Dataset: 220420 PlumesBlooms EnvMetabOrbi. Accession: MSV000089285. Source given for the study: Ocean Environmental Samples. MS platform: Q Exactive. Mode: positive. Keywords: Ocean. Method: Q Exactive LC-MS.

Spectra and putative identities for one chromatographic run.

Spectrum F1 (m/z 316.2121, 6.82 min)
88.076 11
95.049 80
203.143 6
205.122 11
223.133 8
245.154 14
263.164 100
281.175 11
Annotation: The ion is C16H30NO5+.
Annotated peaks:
  m/z 95.049 C6H7O+
  m/z 203.143 C14H19O+
  m/z 205.122 C13H17O2+
  m/z 223.133 C13H19O3+ (C3H11NO2 lost)
  m/z 245.154 C16H21O2+ (H9NO3 lost)
  m/z 263.164 C16H23O3+ (2 H2O + NH3 lost)
  m/z 281.175 C16H25O4+ (H2O + NH3 lost)

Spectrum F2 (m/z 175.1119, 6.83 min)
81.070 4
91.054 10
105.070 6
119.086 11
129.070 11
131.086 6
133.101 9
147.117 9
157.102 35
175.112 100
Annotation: The ion is C12H15O+. May be an in-source fragment.
Annotated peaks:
  m/z 81.070 C6H9+ (C6H6O lost)
  m/z 91.054 C7H7+ (C5H8O lost)
  m/z 105.070 C8H9+ (C4H6O lost)
  m/z 119.086 C9H11+ (C3H4O lost)
  m/z 129.070 C10H9+ (C2H6O lost)
  m/z 131.086 C10H11+ (C2H4O lost)
  m/z 147.117 C11H15+ (CO lost)
  m/z 157.102 C12H13+ (H2O lost)
  m/z 175.112 C12H15O+ precursor

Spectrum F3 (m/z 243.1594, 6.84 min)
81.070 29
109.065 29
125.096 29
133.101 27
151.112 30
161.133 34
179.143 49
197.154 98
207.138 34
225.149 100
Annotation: Ion C13H23O4+, likely [M+H]+ of C13H22O4; structure open.
Annotated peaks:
  m/z 81.070 C6H9+
  m/z 109.065 C7H9O+
  m/z 125.096 C8H13O+
  m/z 151.112 C10H15O+ (C3H8O3 lost)
  m/z 161.133 C12H17+ (CH6O4 lost)
  m/z 179.143 C12H19O+ (CH2O2 + H2O lost)
  m/z 197.154 C12H21O2+ (CH2O2 lost)
  m/z 207.138 C13H19O2+ (2 H2O lost)
  m/z 225.149 C13H21O3+ (H2O lost)

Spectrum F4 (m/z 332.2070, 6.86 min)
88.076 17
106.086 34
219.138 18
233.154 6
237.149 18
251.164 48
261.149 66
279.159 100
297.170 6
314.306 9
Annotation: The ion is C16H30NO6+.
Annotated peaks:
  m/z 219.138 C14H19O2+
  m/z 233.154 C15H21O2+ (CH9NO4 lost)
  m/z 237.149 C14H21O3+ (C2H9NO3 lost)
  m/z 251.164 C15H23O3+ (CH7NO3 lost)
  m/z 261.149 C16H21O3+ (H9NO3 lost)
  m/z 279.159 C16H23O4+ (2 H2O + NH3 lost)
  m/z 297.170 C16H25O5+ (H2O + NH3 lost)

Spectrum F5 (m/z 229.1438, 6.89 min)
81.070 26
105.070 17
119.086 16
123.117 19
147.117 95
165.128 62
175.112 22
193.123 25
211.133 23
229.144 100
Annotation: Level 3: C12H20O4 | [M+H]+ | FA 12:2;O2 or isomer. The places of the oxygens and of any double bond are not determined.
Annotated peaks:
  m/z 81.070 C6H9+
  m/z 105.070 C8H9+
  m/z 119.086 C9H11+
  m/z 123.117 C9H15+
  m/z 147.117 C11H15+ (CH6O4 lost)
  m/z 165.128 C11H17O+ (CH2O2 + H2O lost)
  m/z 175.112 C12H15O+ (3 H2O lost)
  m/z 193.123 C12H17O2+ (2 H2O lost)
  m/z 229.144 C12H21O4+ precursor

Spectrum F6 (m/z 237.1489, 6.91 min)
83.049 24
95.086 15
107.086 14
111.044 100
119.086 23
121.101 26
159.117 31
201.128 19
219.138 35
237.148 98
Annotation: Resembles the [M+H]+ spectrum of 7-methylidene-10-oxo-4-propan-2-ylundec-5-enoic acid (C=C(C=CC(CCC(=O)O)C(C)C)CCC(C)=O, m/z 253.1798); the precursor differs by -CH4. Likely C14H20O3, observed as [M+H]+. The link is tentative.
Annotated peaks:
  m/z 95.086 C7H11+
  m/z 107.086 C8H11+
  m/z 111.044 C6H7O2+
  m/z 119.086 C9H11+
  m/z 159.117 C12H15+ (C2H6O3 lost)
  m/z 201.128 C14H17O+ (2 H2O lost)
  m/z 219.138 C14H19O2+ (H2O lost)
  m/z 237.148 C14H21O3+ precursor

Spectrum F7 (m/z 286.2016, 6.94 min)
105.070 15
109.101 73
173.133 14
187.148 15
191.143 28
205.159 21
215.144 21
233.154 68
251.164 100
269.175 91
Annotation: Ion C15H28NO4+, likely [M+NH4]+ of C15H24O4; structure open. Likely class: Prenol lipids.
Annotated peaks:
  m/z 105.070 C8H9+
  m/z 109.101 C8H13+
  m/z 173.133 C13H17+
  m/z 187.148 C14H19+ (CH9NO4 lost)
  m/z 191.143 C13H19O+ (C2H9NO3 lost)
  m/z 205.159 C14H21O+ (CH7NO3 lost)
  m/z 215.144 C15H19O+ (H9NO3 lost)
  m/z 233.154 C15H21O2+ (2 H2O + NH3 lost)
  m/z 251.164 C15H23O3+ (H2O + NH3 lost)
  m/z 269.175 C15H25O4+ (NH3 lost)

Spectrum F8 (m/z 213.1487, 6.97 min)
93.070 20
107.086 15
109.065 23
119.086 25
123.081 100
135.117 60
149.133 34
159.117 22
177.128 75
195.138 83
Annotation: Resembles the [M+H]+ spectrum of Loliolide (CC1(C)CC(O)CC2(C)OC(=O)C=C12, m/z 197.1172); the precursor differs by +CH4. Likely C12H20O3, observed as [M+H]+. Treat the relationship as a lead only.
Annotated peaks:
  m/z 93.070 C7H9+
  m/z 107.086 C8H11+
  m/z 109.065 C7H9O+
  m/z 119.086 C9H11+ (C3H10O3 lost)
  m/z 123.081 C8H11O+ (C4H10O2 lost)
  m/z 135.117 C10H15+ (C2H6O3 lost)
  m/z 149.133 C11H17+ (CH2O2 + H2O lost)
  m/z 159.117 C12H15+ (3 H2O lost)
  m/z 177.128 C12H17O+ (2 H2O lost)
  m/z 195.138 C12H19O2+ (H2O lost)

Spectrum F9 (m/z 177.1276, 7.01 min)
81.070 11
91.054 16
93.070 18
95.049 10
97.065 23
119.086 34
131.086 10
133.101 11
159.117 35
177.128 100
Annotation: The ion is C12H17O+. Co-elutes with F8, which gives this ion as a fragment: possibly formed in the source.
Annotated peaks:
  m/z 81.070 C6H9+ (C6H8O lost)
  m/z 91.054 C7H7+ (C5H10O lost)
  m/z 93.070 C7H9+ (C5H8O lost)
  m/z 95.049 C6H7O+ (C6H10 lost)
  m/z 97.065 C6H9O+ (C6H8 lost)
  m/z 119.086 C9H11+ (C3H6O lost)
  m/z 131.086 C10H11+ (C2H6O lost)
  m/z 159.117 C12H15+ (H2O lost)
  m/z 177.128 C12H17O+ precursor

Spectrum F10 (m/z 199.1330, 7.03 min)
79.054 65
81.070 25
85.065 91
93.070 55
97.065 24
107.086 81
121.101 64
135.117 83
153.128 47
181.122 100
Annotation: Ion C11H19O3+, likely [M+H]+ of C11H18O3; structure open.
Annotated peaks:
  m/z 79.054 C6H7+
  m/z 81.070 C6H9+
  m/z 85.065 C5H9O+
  m/z 93.070 C7H9+
  m/z 97.065 C6H9O+
  m/z 107.086 C8H11+ (C3H8O3 lost)
  m/z 135.117 C10H15+ (CH2O2 + H2O lost)
  m/z 153.128 C10H17O+ (CH2O2 lost)
  m/z 181.122 C11H17O2+ (H2O lost)

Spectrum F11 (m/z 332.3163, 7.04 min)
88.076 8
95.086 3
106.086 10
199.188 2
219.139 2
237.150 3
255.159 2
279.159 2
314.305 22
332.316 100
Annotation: Tentative composition C19H42NO3+.
Annotated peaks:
  m/z 88.076 C4H10NO+
  m/z 95.086 C7H11+
  m/z 106.086 C4H12NO2+
  m/z 314.305 C19H40NO2+ (H2O lost)
  m/z 332.316 C19H42NO3+ precursor

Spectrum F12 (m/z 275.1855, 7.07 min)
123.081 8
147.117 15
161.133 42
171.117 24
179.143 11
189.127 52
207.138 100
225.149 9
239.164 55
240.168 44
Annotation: Ion C14H27O5+, likely [M+H]+ of C14H26O5; structure open.
Annotated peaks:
  m/z 123.081 C8H11O+
  m/z 147.117 C11H15+
  m/z 161.133 C12H17+
  m/z 171.117 C13H15+
  m/z 179.143 C12H19O+ (C2H8O4 lost)
  m/z 189.127 C13H17O+ (CH10O4 lost)
  m/z 207.138 C13H19O2+ (CH8O3 lost)
  m/z 225.149 C13H21O3+ (CH6O2 lost)
  m/z 239.164 C14H23O3+ (2 H2O lost)

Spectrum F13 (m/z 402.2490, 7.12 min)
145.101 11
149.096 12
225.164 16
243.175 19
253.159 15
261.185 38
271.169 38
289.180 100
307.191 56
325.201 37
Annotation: Ion C20H36NO7+, likely [M+NH4]+ of C20H32O7; structure open.
Annotated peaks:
  m/z 145.101 C11H13+
  m/z 149.096 C10H13O+
  m/z 225.164 C17H21+
  m/z 243.175 C17H23O+
  m/z 253.159 C18H21O+
  m/z 261.185 C17H25O2+
  m/z 271.169 C18H23O2+
  m/z 289.180 C18H25O3+
  m/z 307.191 C18H27O4+ (C2H9NO3 lost)
  m/z 325.201 C18H29O5+ (C2H7NO2 lost)

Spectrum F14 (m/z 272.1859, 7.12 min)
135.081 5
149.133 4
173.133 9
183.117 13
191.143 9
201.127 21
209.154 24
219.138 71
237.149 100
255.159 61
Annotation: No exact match. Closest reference: Isolactarorufin, CC1(C)CC2C(C1)C(C)(O)C13CC1(COC3=O)C2O ([M+NH4]+ 284.1856), shifted by -12.0000 (-C). Ion C14H26NO4+, neutral C14H22O4. Treat the relationship as a lead only.
Annotated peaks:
  m/z 135.081 C9H11O+
  m/z 149.133 C11H17+
  m/z 173.133 C13H17+ (CH9NO4 lost)
  m/z 191.143 C13H19O+ (CH7NO3 lost)
  m/z 201.127 C14H17O+ (H9NO3 lost)
  m/z 209.154 C13H21O2+ (CH5NO2 lost)
  m/z 219.138 C14H19O2+ (2 H2O + NH3 lost)
  m/z 237.149 C14H21O3+ (H2O + NH3 lost)
  m/z 255.159 C14H23O4+ (NH3 lost)

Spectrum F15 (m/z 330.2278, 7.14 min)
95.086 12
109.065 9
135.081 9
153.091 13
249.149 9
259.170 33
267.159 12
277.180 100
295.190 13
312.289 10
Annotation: Ion C17H32NO5+, likely [M+NH4]+ of C17H28O5; structure open.
Annotated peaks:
  m/z 95.086 C7H11+
  m/z 109.065 C7H9O+
  m/z 135.081 C9H11O+
  m/z 153.091 C9H13O2+
  m/z 249.149 C15H21O3+ (C2H11NO2 lost)
  m/z 259.170 C17H23O2+ (H9NO3 lost)
  m/z 267.159 C15H23O4+ (C2H9NO lost)
  m/z 277.180 C17H25O3+ (2 H2O + NH3 lost)
  m/z 295.190 C17H27O4+ (H2O + NH3 lost)

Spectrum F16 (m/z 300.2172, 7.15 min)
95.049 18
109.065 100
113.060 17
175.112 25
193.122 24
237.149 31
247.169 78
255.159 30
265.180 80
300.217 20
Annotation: Ion C16H30NO4+, likely [M+NH4]+ of C16H26O4; structure open.
Annotated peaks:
  m/z 95.049 C6H7O+
  m/z 109.065 C7H9O+
  m/z 113.060 C6H9O2+
  m/z 237.149 C14H21O3+ (C2H9NO lost)
  m/z 247.169 C16H23O2+ (2 H2O + NH3 lost)
  m/z 255.159 C14H23O4+ (C2H7N lost)
  m/z 265.180 C16H25O3+ (H2O + NH3 lost)
  m/z 300.217 C16H30NO4+ precursor

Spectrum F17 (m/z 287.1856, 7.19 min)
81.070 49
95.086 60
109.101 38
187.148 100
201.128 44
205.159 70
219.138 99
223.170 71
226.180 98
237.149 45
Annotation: Ion C15H27O5+, likely [M+H]+ of C15H26O5; structure open.
Annotated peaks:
  m/z 81.070 C6H9+
  m/z 95.086 C7H11+
  m/z 109.101 C8H13+
  m/z 187.148 C14H19+
  m/z 201.128 C14H17O+ (CH10O4 lost)
  m/z 205.159 C14H21O+ (CH6O4 lost)
  m/z 219.138 C14H19O2+ (CH8O3 lost)
  m/z 223.170 C14H23O2+ (CH2O2 + H2O lost)
  m/z 237.149 C14H21O3+ (CH6O2 lost)

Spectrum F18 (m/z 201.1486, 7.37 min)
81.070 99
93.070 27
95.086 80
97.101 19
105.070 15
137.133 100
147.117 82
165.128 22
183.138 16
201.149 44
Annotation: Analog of FA 12:2;O2; mass difference -27.9949, -CO. That gives C11H20O3 ([M+H]+). The scaffold is a hypothesis.
Annotated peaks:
  m/z 81.070 C6H9+
  m/z 93.070 C7H9+
  m/z 95.086 C7H11+
  m/z 105.070 C8H9+ (C3H12O3 lost)
  m/z 137.133 C10H17+ (CH2O2 + H2O lost)
  m/z 147.117 C11H15+ (3 H2O lost)
  m/z 165.128 C11H17O+ (2 H2O lost)
  m/z 183.138 C11H19O2+ (H2O lost)
  m/z 201.149 C11H21O3+ precursor

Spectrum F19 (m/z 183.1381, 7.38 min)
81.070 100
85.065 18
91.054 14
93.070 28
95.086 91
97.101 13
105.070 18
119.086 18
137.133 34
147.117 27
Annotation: The ion is C11H19O2+. Co-elutes with F18, which gives this ion as a fragment: possibly formed in the source.
Annotated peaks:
  m/z 81.070 C6H9+
  m/z 85.065 C5H9O+ (C6H10O lost)
  m/z 91.054 C7H7+ (C4H12O2 lost)
  m/z 93.070 C7H9+ (C4H10O2 lost)
  m/z 95.086 C7H11+ (C4H8O2 lost)
  m/z 97.101 C7H13+ (C4H6O2 lost)
  m/z 105.070 C8H9+ (C3H10O2 lost)
  m/z 119.086 C9H11+ (C2H8O2 lost)
  m/z 137.133 C10H17+ (CH2O2 lost)
  m/z 147.117 C11H15+ (2 H2O lost)

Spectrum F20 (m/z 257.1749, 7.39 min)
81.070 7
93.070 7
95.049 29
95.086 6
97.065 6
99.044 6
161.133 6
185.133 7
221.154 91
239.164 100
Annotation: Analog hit: FA 18:2;O3 | [M+H-H2O]+ | delta -54.0470 | -C4H6. That gives C14H25O4+. Treat the relationship as a lead only.
Annotated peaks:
  m/z 81.070 C6H9+
  m/z 93.070 C7H9+
  m/z 95.049 C6H7O+
  m/z 95.086 C7H11+
  m/z 97.065 C6H9O+
  m/z 161.133 C12H17+ (C2H8O4 lost)
  m/z 185.133 C14H17+ (H8O4 lost)
  m/z 221.154 C14H21O2+ (2 H2O lost)
  m/z 239.164 C14H23O3+ (H2O lost)

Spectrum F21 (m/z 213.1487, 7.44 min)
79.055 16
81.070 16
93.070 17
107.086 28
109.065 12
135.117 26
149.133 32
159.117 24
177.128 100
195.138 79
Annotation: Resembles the [M+H]+ spectrum of Loliolide (CC1(C)CC(O)CC2(C)OC(=O)C=C12, m/z 197.1172); the precursor differs by +CH4. That gives C12H20O3 ([M+H]+). The formula is firmer than the structure.
Annotated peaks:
  m/z 79.055 C6H7+
  m/z 81.070 C6H9+
  m/z 93.070 C7H9+
  m/z 107.086 C8H11+
  m/z 109.065 C7H9O+
  m/z 135.117 C10H15+ (C2H6O3 lost)
  m/z 149.133 C11H17+ (CH2O2 + H2O lost)
  m/z 159.117 C12H15+ (3 H2O lost)
  m/z 177.128 C12H17O+ (2 H2O lost)
  m/z 195.138 C12H19O2+ (H2O lost)

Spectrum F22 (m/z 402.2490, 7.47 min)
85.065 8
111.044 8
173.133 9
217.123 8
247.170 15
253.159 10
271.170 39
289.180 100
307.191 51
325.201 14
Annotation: Ion C20H36NO7+, likely [M+NH4]+ of C20H32O7; structure open.
Annotated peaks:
  m/z 85.065 C5H9O+
  m/z 111.044 C6H7O2+
  m/z 173.133 C13H17+
  m/z 217.123 C14H17O2+
  m/z 253.159 C18H21O+
  m/z 271.170 C18H23O2+
  m/z 289.180 C18H25O3+
  m/z 307.191 C18H27O4+ (C2H9NO3 lost)
  m/z 325.201 C18H29O5+ (C2H7NO2 lost)

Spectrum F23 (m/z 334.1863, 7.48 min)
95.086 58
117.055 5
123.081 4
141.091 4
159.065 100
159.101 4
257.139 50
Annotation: The ion is C15H28NO7+. Likely class: Glycerolipids.
Annotated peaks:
  m/z 95.086 C7H11+
  m/z 117.055 C5H9O3+
  m/z 123.081 C8H11O+
  m/z 141.091 C8H13O2+
  m/z 159.065 C7H11O4+
  m/z 159.101 C8H15O3+
  m/z 257.139 C13H21O5+ (C2H7NO2 lost)

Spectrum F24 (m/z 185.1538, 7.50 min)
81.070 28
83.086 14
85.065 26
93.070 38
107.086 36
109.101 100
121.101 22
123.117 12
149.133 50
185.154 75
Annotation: Ion C11H21O2+, likely [M+H]+ of C11H20O2; structure open.
Annotated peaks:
  m/z 81.070 C6H9+
  m/z 83.086 C6H11+
  m/z 85.065 C5H9O+
  m/z 93.070 C7H9+ (C4H12O2 lost)
  m/z 107.086 C8H11+ (C3H10O2 lost)
  m/z 109.101 C8H13+ (C3H8O2 lost)
  m/z 123.117 C9H15+ (C2H6O2 lost)
  m/z 149.133 C11H17+ (2 H2O lost)
  m/z 185.154 C11H21O2+ precursor

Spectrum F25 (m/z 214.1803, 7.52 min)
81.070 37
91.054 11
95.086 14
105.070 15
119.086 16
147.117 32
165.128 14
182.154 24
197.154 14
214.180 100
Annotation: The ion is C12H24NO2+.
Annotated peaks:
  m/z 81.070 C6H9+
  m/z 91.054 C7H7+
  m/z 95.086 C7H11+
  m/z 105.070 C8H9+
  m/z 119.086 C9H11+ (C3H13NO2 lost)
  m/z 147.117 C11H15+ (CH9NO2 lost)
  m/z 165.128 C11H17O+ (CH7NO lost)
  m/z 182.154 C11H20NO+ (CH4O lost)
  m/z 197.154 C12H21O2+ (NH3 lost)
  m/z 214.180 C12H24NO2+ precursor

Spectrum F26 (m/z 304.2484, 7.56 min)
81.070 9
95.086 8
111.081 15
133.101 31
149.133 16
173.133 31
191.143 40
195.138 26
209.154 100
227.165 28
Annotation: Tentative composition C16H34NO4+.
Annotated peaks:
  m/z 81.070 C6H9+
  m/z 95.086 C7H11+
  m/z 111.081 C7H11O+
  m/z 149.133 C11H17+
  m/z 173.133 C13H17+
  m/z 191.143 C13H19O+
  m/z 209.154 C13H21O2+ (C3H13NO2 lost)
  m/z 227.165 C13H23O3+ (C3H11NO lost)

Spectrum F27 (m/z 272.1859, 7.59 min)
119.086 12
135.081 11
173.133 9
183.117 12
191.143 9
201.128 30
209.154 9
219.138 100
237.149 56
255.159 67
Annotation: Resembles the [M+NH4]+ spectrum of Isolactarorufin (CC1(C)CC2C(C1)C(C)(O)C13CC1(COC3=O)C2O, m/z 284.1856); the precursor differs by -C. So [M+NH4]+ of C14H22O4. The link is tentative.
Annotated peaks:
  m/z 119.086 C9H11+
  m/z 135.081 C9H11O+
  m/z 173.133 C13H17+ (CH9NO4 lost)
  m/z 191.143 C13H19O+ (CH7NO3 lost)
  m/z 201.128 C14H17O+ (H9NO3 lost)
  m/z 209.154 C13H21O2+ (CH5NO2 lost)
  m/z 219.138 C14H19O2+ (2 H2O + NH3 lost)
  m/z 237.149 C14H21O3+ (H2O + NH3 lost)
  m/z 255.159 C14H23O4+ (NH3 lost)

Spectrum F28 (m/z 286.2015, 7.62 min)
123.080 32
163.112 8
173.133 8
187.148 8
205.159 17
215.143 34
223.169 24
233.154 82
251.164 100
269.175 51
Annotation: Level 3: related to the [M+NH4]+ ion of Isolactarorufin, CC1(C)CC2C(C1)C(C)(O)C13CC1(COC3=O)C2O, with +H2 (+2.0157 Da). That gives C15H24O4 ([M+NH4]+). Reads as two more hydrogens (a reduced form). The scaffold is a hypothesis.
Annotated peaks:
  m/z 123.080 C8H11O+
  m/z 173.133 C13H17+
  m/z 187.148 C14H19+ (CH9NO4 lost)
  m/z 205.159 C14H21O+ (CH7NO3 lost)
  m/z 215.143 C15H19O+ (H9NO3 lost)
  m/z 223.169 C14H23O2+ (CH5NO2 lost)
  m/z 233.154 C15H21O2+ (2 H2O + NH3 lost)
  m/z 251.164 C15H23O3+ (H2O + NH3 lost)
  m/z 269.175 C15H25O4+ (NH3 lost)

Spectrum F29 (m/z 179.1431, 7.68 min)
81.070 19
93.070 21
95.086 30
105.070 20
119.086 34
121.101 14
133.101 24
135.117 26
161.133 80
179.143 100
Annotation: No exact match. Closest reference: 10-Hydroxydecanoic acid, O=C(O)CCCCCCCCCO ([M+H-2H2O]+ 153.1274), shifted by +26.0157 (+C2H2). That gives C12H19O+. Suggests C2H2 more (two carbons and a double bond). Treat the relationship as a lead only.
Annotated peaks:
  m/z 81.070 C6H9+ (C6H10O lost)
  m/z 93.070 C7H9+ (C5H10O lost)
  m/z 95.086 C7H11+ (C5H8O lost)
  m/z 105.070 C8H9+ (C4H10O lost)
  m/z 119.086 C9H11+ (C3H8O lost)
  m/z 135.117 C10H15+ (C2H4O lost)
  m/z 161.133 C12H17+ (H2O lost)
  m/z 179.143 C12H19O+ precursor

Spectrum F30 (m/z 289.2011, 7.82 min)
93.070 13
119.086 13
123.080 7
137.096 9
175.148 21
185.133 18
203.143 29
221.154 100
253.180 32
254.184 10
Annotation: Ion C15H29O5+, likely [M+H]+ of C15H28O5; structure open.
Annotated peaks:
  m/z 93.070 C7H9+
  m/z 119.086 C9H11+
  m/z 123.080 C8H11O+
  m/z 137.096 C9H13O+
  m/z 175.148 C13H19+
  m/z 185.133 C14H17+
  m/z 203.143 C14H19O+ (CH10O4 lost)
  m/z 221.154 C14H21O2+ (CH8O3 lost)
  m/z 253.180 C15H25O3+ (2 H2O lost)
